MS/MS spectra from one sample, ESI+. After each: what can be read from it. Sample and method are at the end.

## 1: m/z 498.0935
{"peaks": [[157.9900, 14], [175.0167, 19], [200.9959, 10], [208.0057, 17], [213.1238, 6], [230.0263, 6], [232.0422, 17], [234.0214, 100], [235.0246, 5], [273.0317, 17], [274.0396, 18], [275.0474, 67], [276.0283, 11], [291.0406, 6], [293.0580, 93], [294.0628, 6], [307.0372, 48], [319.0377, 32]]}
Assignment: Unknown. RT 1.6 min.

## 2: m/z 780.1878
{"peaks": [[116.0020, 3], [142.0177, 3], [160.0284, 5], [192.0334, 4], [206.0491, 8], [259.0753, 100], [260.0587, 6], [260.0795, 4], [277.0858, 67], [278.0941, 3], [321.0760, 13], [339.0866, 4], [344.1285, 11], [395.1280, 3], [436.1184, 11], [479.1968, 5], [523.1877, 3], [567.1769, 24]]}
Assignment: Not annotated. RT 1.6 min.

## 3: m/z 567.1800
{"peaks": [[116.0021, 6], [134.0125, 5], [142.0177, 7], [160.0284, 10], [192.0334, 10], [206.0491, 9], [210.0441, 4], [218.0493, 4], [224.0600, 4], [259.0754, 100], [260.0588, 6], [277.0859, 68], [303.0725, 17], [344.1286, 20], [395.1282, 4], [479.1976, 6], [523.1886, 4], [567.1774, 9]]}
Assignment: No confident match or formula. RT 1.6 min.

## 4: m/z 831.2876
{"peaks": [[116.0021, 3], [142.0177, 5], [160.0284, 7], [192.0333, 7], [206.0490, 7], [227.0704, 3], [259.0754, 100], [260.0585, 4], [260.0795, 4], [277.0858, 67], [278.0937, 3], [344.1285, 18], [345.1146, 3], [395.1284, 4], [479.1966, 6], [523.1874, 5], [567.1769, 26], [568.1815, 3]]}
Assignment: No annotation. RT 1.6 min.

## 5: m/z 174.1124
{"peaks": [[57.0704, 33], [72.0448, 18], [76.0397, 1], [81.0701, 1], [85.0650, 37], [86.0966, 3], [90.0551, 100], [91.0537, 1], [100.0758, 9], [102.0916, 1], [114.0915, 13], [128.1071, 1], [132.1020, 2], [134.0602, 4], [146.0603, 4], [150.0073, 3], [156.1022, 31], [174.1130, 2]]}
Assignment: Ion C8H16NO3+, likely [M+H]+ of C8H15NO3; structure open. Likely class: Carboxylic acids and derivatives. Estimated probability 1.00. RT 1.6 min.
Annotated peaks: 174.1130 = C8H16NO3+ precursor; 156.1022 = C8H14NO2+ loss of H2O; 114.0915 = C6H12NO+ loss of C2H4O2; 100.0758 = C5H10NO+ loss of C3H6O2; 90.0551 = C3H8NO2+ loss of C5H8O; 85.0650 = C5H9O+ loss of C3H7NO2; 72.0448 = C3H6NO+; 57.0704 = C4H9+

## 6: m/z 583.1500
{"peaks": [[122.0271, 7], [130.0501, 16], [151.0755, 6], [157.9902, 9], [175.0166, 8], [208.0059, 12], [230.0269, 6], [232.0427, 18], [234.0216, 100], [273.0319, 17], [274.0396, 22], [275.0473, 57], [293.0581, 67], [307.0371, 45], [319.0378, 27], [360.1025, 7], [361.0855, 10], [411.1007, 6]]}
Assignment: Not annotated. RT 1.7 min.

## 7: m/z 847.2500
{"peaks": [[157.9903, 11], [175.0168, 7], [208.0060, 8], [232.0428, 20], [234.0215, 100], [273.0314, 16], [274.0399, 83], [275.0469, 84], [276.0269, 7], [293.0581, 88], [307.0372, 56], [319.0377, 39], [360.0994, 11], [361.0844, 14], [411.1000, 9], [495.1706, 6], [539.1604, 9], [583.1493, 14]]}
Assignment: Unknown. RT 1.7 min.

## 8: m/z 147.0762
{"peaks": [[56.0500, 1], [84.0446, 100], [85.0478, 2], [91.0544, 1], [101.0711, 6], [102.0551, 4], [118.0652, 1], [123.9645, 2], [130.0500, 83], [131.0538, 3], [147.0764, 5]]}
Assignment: The ion is C5H11N2O3+. Likely class: Carboxylic acids and derivatives. May be an in-source fragment. Estimated probability 1.00. RT 1.7 min.
Annotated peaks: 147.0764 = C5H11N2O3+ precursor; 130.0500 = C5H8NO3+ loss of NH3; 101.0711 = C4H9N2O+ loss of CH2O2; 84.0446 = C4H6NO+ loss of CH5NO2

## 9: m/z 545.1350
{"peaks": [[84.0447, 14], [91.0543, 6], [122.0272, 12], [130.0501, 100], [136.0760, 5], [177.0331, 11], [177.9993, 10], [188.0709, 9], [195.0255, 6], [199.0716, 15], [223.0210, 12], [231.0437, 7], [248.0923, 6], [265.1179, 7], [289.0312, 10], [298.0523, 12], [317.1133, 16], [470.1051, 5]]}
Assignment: Ion C21H29N4O9S2+, likely [M+H]+ of C21H28N4O9S2; structure open. Likely class: Carboxylic acids and derivatives. Estimated probability 0.99. RT 1.7 min.
Candidates for C21H28N4O9S2 [M+H]+, with the chance of each: NC(CSSCC(NC(=O)CCC(NC(=O)Cc1ccccc1)C(=O)O)C(=O)NCC(=O)O)C(=O)O (in silico), p=20%; not listed, p=80%
Annotated peaks: 470.1051 = C19H24N3O7S2+ loss of C2H5NO2; 265.1179 = C13H17N2O4+; 248.0923 = C13H14NO4+; 199.0716 = C8H11N2O4+; 188.0709 = C11H10NO2+; 136.0760 = C8H10NO+; 130.0501 = C5H8NO3+; 122.0272 = C3H8NO2S+; 91.0543 = C7H7+; 84.0447 = C4H6NO+

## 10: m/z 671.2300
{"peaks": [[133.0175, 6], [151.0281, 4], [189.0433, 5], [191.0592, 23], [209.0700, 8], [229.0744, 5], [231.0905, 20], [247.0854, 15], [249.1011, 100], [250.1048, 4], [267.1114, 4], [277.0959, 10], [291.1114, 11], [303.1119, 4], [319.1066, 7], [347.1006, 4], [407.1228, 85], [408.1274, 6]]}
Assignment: Unassigned. RT 1.7 min.

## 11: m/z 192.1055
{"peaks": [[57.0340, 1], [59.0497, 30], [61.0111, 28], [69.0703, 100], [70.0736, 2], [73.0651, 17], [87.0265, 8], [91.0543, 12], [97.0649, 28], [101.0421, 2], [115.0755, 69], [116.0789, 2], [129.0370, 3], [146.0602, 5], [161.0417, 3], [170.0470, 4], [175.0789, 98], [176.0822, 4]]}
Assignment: The ion is C8H18NO2S+. Estimated probability 1.00. RT 1.8 min.
Annotated peaks: 175.0789 = C8H15O2S+ loss of NH3; 115.0755 = C6H11O2+ loss of C2H7NS; 97.0649 = C6H9O+ loss of C2H9NOS; 91.0543 = C7H7+; 87.0265 = C4H7S+; 73.0651 = C4H9O+; 69.0703 = C5H9+; 61.0111 = C2H5S+; 59.0497 = C3H7O+

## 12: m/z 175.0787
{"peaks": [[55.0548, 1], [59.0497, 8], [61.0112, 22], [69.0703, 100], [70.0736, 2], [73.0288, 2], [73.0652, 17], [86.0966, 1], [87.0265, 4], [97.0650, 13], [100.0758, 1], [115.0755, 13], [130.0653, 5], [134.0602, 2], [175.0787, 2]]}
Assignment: The ion is C8H15O2S+. Estimated probability 0.94. RT 1.8 min.
Annotated peaks: 175.0787 = C8H15O2S+ precursor; 115.0755 = C6H11O2+ loss of C2H4S; 97.0650 = C6H9O+ loss of C2H6OS; 87.0265 = C4H7S+ loss of C4H8O2; 73.0652 = C4H9O+; 69.0703 = C5H9+; 61.0112 = C2H5S+; 59.0497 = C3H7O+

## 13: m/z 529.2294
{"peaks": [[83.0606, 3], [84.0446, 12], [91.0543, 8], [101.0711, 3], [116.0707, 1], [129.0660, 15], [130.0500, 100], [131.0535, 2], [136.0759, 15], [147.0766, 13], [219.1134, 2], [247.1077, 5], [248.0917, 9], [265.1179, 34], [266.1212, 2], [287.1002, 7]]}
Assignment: The ion is C26H33N4O8+. Likely class: Carboxylic acids and derivatives. Estimated probability 1.00. RT 1.8 min.
Candidates for C13H16N2O4 [2M+H]+, with the chance of each: Phenylacetylglutamine, NC(=O)CCC(NC(=O)Cc1ccccc1)C(=O)O, p=30%; not listed, p=70%
Annotated peaks: 265.1179 = C13H17N2O4+; 248.0917 = C13H14NO4+; 247.1077 = C13H15N2O3+; 147.0766 = C5H11N2O3+; 136.0759 = C8H10NO+; 130.0500 = C5H8NO3+; 129.0660 = C5H9N2O2+; 91.0543 = C7H7+; 84.0446 = C4H6NO+

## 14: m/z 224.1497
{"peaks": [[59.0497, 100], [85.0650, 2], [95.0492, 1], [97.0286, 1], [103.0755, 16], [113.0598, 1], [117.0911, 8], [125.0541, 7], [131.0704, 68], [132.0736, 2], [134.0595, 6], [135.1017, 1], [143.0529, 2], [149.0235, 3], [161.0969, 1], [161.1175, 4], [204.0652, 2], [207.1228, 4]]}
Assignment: Ion C9H22NO5+, likely [M+NH4]+ of C9H18O5; structure open. Estimated probability 0.99. RT 1.8 min.
Annotated peaks: 131.0704 = C6H11O3+ loss of C3H11NO2; 117.0911 = C6H13O2+; 103.0755 = C5H11O2+; 59.0497 = C3H7O+

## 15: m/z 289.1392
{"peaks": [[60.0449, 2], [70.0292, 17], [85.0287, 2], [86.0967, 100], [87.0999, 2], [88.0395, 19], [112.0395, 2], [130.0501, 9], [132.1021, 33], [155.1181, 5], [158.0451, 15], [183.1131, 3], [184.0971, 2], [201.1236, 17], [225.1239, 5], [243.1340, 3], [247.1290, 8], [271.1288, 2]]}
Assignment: Ion C12H21N2O6+, likely [M+H]+ of C12H20N2O6; structure open. Likely class: Carboxylic acids and derivatives. Estimated probability 1.00. RT 1.8 min.
Annotated peaks: 247.1290 = C10H19N2O5+ loss of C2H2O; 225.1239 = C11H17N2O3+ loss of CH2O2 + H2O; 201.1236 = C9H17N2O3+ loss of C3H4O3; 158.0451 = C6H8NO4+; 155.1181 = C8H15N2O+; 132.1021 = C6H14NO2+; 130.0501 = C5H8NO3+; 88.0395 = C3H6NO2+; 86.0967 = C5H12N+; 70.0292 = C3H4NO+

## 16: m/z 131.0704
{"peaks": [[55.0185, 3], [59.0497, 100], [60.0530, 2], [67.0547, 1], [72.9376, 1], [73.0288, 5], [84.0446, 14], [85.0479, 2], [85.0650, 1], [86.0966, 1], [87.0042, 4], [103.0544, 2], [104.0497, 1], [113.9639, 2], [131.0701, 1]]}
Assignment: The ion is C6H11O3+. May be an in-source fragment. Estimated probability 1.00. RT 1.8 min.
Annotated peaks: 131.0701 = C6H11O3+ precursor; 73.0288 = C3H5O2+ loss of C3H6O; 59.0497 = C3H7O+ loss of C3H4O2

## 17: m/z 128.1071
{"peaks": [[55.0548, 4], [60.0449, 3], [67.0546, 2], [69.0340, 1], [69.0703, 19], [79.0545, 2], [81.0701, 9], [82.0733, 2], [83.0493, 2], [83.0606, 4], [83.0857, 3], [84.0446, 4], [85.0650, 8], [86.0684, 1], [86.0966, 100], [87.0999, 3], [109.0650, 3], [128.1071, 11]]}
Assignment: The ion is C7H14NO+. Estimated probability 1.00. RT 1.9 min.
Candidates, with the chance of each: 3-Amino-5-methylhexanoic acid, CC(C)CC(N)CC(=O)O as [M+H-H2O]+, p=24%; 4-butylazetidin-2-one, CCCCC1CC(=O)N1 as [M+H]+, p=5%; 3-Amino-4-methylhexanoic acid, CCC(C)C(N)CC(=O)O as [M+H-H2O]+, p=4%; 4-(2-methylpropyl)azetidin-2-one, CC(C)CC1CC(=O)N1 as [M+H]+, p=3%; not listed, p=64%
Annotated peaks: 128.1071 = C7H14NO+ precursor; 86.0966 = C5H12N+ loss of C2H2O; 85.0650 = C5H9O+ loss of C2H5N; 81.0701 = C6H9+ loss of CH5NO; 69.0703 = C5H9+ loss of C2H5NO; 55.0548 = C4H7+ loss of C3H7NO

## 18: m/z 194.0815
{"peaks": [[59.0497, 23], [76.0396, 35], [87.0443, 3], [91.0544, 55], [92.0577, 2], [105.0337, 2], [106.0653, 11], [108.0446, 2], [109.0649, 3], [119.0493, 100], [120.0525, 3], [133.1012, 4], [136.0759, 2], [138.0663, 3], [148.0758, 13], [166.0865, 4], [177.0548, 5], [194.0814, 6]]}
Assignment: The ion is C10H12NO3+. Estimated probability 1.00. RT 1.9 min.
Annotated peaks: 194.0814 = C10H12NO3+ precursor; 177.0548 = C10H9O3+ loss of NH3; 166.0865 = C9H12NO2+ loss of CO; 148.0758 = C9H10NO+ loss of CH2O2; 119.0493 = C8H7O+ loss of C2H5NO2; 106.0653 = C7H8N+ loss of C3H4O3; 91.0544 = C7H7+; 76.0396 = C2H6NO2+; 59.0497 = C3H7O+

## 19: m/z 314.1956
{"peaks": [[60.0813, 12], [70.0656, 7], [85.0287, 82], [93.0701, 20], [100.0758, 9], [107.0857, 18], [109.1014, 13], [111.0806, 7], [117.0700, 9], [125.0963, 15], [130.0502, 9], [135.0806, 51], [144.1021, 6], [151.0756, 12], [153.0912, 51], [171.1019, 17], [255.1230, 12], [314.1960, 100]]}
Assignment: Lipid: CAR 9:2;O (C16H27NO5, [M+H]+). Only the carbons, unsaturation and extra oxygens of the chain are known. RT 1.9 min.
Annotated peaks: 314.1960 = C16H28NO5+ precursor; 255.1230 = C13H19O5+ loss of C3H9N; 171.1019 = C9H15O3+; 153.0912 = C9H13O2+; 151.0756 = C9H11O2+; 144.1021 = C7H14NO2+; 135.0806 = C9H11O+; 130.0502 = C5H8NO3+; 125.0963 = C8H13O+; 117.0700 = C9H9+; 111.0806 = C7H11O+; 109.1014 = C8H13+; 107.0857 = C8H11+; 100.0758 = C5H10NO+; 93.0701 = C7H9+; 85.0287 = C4H5O2+; 70.0656 = C4H8N+; 60.0813 = C3H10N+

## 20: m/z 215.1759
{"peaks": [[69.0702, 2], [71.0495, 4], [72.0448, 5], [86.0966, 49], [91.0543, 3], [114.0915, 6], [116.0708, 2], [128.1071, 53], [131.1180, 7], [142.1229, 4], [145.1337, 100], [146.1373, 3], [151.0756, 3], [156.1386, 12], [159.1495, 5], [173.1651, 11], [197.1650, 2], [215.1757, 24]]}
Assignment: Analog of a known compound (CCC(=O)NCCCCCNC(C)=O); mass difference +14.0157, +CH2. So [M+H]+ of C11H22N2O2. Likely change: one more CH2 (methylated form or homolog). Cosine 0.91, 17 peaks. RT 1.9 min.
Annotated peaks: 215.1757 = C11H23N2O2+ precursor; 197.1650 = C11H21N2O+ loss of H2O; 173.1651 = C9H21N2O+ loss of C2H2O; 159.1495 = C8H19N2O+ loss of C3H4O; 156.1386 = C9H18NO+ loss of C2H5NO; 145.1337 = C7H17N2O+ loss of C4H6O; 142.1229 = C8H16NO+ loss of C3H7NO; 131.1180 = C6H15N2O+ loss of C5H8O; 128.1071 = C7H14NO+ loss of C4H9NO; 116.0708 = C5H10NO2+ loss of C6H13N; 114.0915 = C6H12NO+; 86.0966 = C5H12N+; 72.0448 = C3H6NO+; 71.0495 = C4H7O+; 69.0702 = C5H9+

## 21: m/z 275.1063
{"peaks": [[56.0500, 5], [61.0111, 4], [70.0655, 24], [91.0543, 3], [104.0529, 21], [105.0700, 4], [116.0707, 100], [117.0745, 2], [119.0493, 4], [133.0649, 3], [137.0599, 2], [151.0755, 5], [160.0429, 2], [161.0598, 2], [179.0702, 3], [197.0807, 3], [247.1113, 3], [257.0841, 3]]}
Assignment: Ion C11H19N2O4S+, likely [M+H]+ of C11H18N2O4S; structure open. Likely class: Carboxylic acids and derivatives. Estimated probability 0.98. RT 1.9 min.
Candidates for C11H18N2O4S [M+H]+, with the chance of each: CSCCC(NC=O)C(=O)N1CCCC1C(=O)O (in silico), p=23%; not listed, p=77%
Annotated peaks: 151.0755 = C9H11O2+; 116.0707 = C5H10NO2+; 104.0529 = C4H10NS+; 70.0655 = C4H8N+; 56.0500 = C3H6N+

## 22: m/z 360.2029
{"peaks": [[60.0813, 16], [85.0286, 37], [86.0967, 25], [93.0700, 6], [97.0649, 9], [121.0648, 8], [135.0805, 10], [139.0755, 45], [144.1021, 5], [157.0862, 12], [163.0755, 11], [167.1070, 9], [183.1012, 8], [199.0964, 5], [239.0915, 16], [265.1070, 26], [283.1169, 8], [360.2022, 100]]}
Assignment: Ion C17H30NO7+, likely [M+H]+ of C17H29NO7; structure open. Estimated probability 0.92. RT 1.9 min.
Annotated peaks: 360.2022 = C17H30NO7+ precursor; 283.1169 = C14H19O6+ loss of C3H11NO; 265.1070 = C14H17O5+ loss of C3H13NO2; 199.0964 = C10H15O4+; 183.1012 = C10H15O3+; 167.1070 = C10H15O2+; 163.0755 = C10H11O2+; 157.0862 = C8H13O3+; 144.1021 = C7H14NO2+; 139.0755 = C8H11O2+; 135.0805 = C9H11O+; 121.0648 = C8H9O+; 97.0649 = C6H9O+; 93.0700 = C7H9+; 86.0967 = C5H12N+; 85.0286 = C4H5O2+; 60.0813 = C3H10N+

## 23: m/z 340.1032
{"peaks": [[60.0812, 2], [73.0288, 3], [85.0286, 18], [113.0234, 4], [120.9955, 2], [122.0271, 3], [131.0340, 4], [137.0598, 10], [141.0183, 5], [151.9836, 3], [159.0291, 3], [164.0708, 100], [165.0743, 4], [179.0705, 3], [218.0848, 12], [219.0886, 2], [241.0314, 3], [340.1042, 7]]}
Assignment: Ion C15H18NO8+, likely [M+H]+ of C15H17NO8; structure open. Likely class: Organooxygen compounds. Estimated probability 0.96. RT 1.9 min.
Candidates for C15H17NO8 [M+H]+, with the chance of each: O=C1CCc2cc(OC3OC(C(=O)O)C(O)C(O)C3O)ccc2N1, p=27%; C=CC(=O)Nc1ccc(OC2OC(C(=O)O)C(O)C(O)C2O)cc1, p=4%; 5-Hydroxy-6-methoxyindole glucuronide, COc1cc2[nH]ccc2cc1OC1OC(C(=O)O)C(O)C(O)C1O, p=4%; not listed, p=65%
Annotated peaks: 340.1042 = C15H18NO8+ precursor; 164.0708 = C9H10NO2+; 141.0183 = C6H5O4+; 137.0598 = C8H9O2+; 113.0234 = C5H5O3+; 85.0286 = C4H5O2+

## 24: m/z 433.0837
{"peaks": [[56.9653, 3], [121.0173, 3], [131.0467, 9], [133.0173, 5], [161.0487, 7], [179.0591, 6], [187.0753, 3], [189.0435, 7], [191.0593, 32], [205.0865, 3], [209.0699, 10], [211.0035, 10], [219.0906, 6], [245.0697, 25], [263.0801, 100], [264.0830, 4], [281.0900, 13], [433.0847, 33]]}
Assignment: Unassigned. RT 1.9 min.

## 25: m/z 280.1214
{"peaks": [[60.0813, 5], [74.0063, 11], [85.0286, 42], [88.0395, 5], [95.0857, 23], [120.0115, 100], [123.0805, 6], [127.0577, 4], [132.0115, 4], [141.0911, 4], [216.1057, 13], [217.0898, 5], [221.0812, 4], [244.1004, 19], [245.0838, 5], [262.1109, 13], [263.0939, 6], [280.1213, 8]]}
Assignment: Ion C11H22NO5S+, likely [M+H]+ of C11H21NO5S; structure open. Likely class: Carboxylic acids and derivatives. Estimated probability 0.89. RT 2.0 min.
Candidates for C11H21NO5S [M+H]+, with the chance of each: CCCCCC(O)C(SCC(N)C(=O)O)C(=O)O (in silico), p=15%; not listed, p=85%
Annotated peaks: 280.1213 = C11H22NO5S+ precursor; 263.0939 = C11H19O5S+ loss of NH3; 262.1109 = C11H20NO4S+ loss of H2O; 245.0838 = C11H17O4S+ loss of H2O + NH3; 244.1004 = C11H18NO3S+ loss of 2 H2O; 217.0898 = C10H17O3S+ loss of CH5NO2; 216.1057 = C10H18NO2S+ loss of CH2O2 + H2O; 141.0911 = C8H13O2+; 127.0577 = C7H11S+; 123.0805 = C8H11O+; 120.0115 = C3H6NO2S+; 95.0857 = C7H11+; 88.0395 = C3H6NO2+; 85.0286 = C4H5O2+; 74.0063 = C2H4NS+; 60.0813 = C3H10N+

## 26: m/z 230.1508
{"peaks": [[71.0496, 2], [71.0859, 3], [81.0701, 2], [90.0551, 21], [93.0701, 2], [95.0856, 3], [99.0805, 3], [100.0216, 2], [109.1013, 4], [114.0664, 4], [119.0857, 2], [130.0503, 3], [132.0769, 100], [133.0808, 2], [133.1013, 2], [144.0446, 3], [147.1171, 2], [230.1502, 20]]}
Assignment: Ion C10H20N3O3+, likely [M+H]+ of C10H19N3O3; structure open. Estimated probability 0.96. RT 2.0 min.
Annotated peaks: 230.1502 = C10H20N3O3+ precursor; 132.0769 = C4H10N3O2+ loss of C6H10O; 114.0664 = C4H8N3O+; 109.1013 = C8H13+; 90.0551 = C3H8NO2+

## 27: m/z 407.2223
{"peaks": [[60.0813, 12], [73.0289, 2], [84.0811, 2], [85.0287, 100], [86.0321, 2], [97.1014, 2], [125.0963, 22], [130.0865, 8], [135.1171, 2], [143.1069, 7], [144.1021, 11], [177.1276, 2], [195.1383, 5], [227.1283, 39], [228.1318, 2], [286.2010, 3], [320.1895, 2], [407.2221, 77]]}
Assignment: Ion C18H35N2O6S+, likely [M+H]+ of C18H34N2O6S; structure open. Estimated probability 0.92. RT 2.1 min.
Candidates for C18H34N2O6S [M+H]+, with the chance of each: CCCCCC(CC(=O)OC(CC(=O)[O-])C[N+](C)(C)C)SCC(N)C(=O)O (in silico), p=19%; not listed, p=81%
Annotated peaks: 407.2221 = C18H35N2O6S+ precursor; 227.1283 = C12H19O4+; 195.1383 = C12H19O2+; 144.1021 = C7H14NO2+; 143.1069 = C8H15O2+; 130.0865 = C6H12NO2+; 125.0963 = C8H13O+; 85.0287 = C4H5O2+; 60.0813 = C3H10N+

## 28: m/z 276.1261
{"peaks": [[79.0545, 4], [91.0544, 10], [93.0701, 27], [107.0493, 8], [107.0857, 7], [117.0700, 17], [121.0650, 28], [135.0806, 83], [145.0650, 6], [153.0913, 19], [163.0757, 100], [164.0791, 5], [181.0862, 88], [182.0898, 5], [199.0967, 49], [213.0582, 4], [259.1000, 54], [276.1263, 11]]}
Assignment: The ion is C12H22NO4S+. Estimated probability 0.99. RT 2.1 min.
Annotated peaks: 276.1263 = C12H22NO4S+ precursor; 259.1000 = C12H19O4S+ loss of NH3; 213.0582 = C10H13O3S+ loss of C2H9NO; 199.0967 = C10H15O4+ loss of C2H7NS; 181.0862 = C10H13O3+ loss of C2H9NOS; 163.0757 = C10H11O2+; 153.0913 = C9H13O2+; 145.0650 = C10H9O+; 135.0806 = C9H11O+; 121.0650 = C8H9O+; 117.0700 = C9H9+; 107.0857 = C8H11+; 107.0493 = C7H7O+; 93.0701 = C7H9+; 91.0544 = C7H7+; 79.0545 = C6H7+

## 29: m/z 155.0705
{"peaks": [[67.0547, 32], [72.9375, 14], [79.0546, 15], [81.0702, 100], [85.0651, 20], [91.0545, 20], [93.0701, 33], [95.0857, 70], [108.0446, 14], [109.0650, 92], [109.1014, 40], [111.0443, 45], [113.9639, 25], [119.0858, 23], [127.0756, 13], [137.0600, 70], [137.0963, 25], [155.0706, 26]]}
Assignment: The ion is C8H11O3+. Estimated probability 0.99. RT 2.1 min.
Annotated peaks: 155.0706 = C8H11O3+ precursor; 137.0600 = C8H9O2+ loss of H2O; 127.0756 = C7H11O2+ loss of CO; 111.0443 = C6H7O2+ loss of C2H4O; 109.0650 = C7H9O+ loss of CH2O2; 93.0701 = C7H9+ loss of CH2O3; 91.0545 = C7H7+ loss of CH2O2 + H2O; 85.0651 = C5H9O+ loss of C3H2O2; 81.0702 = C6H9+ loss of C2H2O3; 79.0546 = C6H7+ loss of C2H4O3; 67.0547 = C5H7+ loss of C3H4O3

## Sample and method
Source: Homo sapiens
Mass spectrometer: Q Exactive
Preparation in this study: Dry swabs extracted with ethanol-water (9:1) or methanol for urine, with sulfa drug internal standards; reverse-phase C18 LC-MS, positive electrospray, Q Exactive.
Clinical group: healthy
Material: urine
Method: C18 positive ESI, Q Exactive
Extract: methanol
Study: Amerindians UrbanizationGradient
Repository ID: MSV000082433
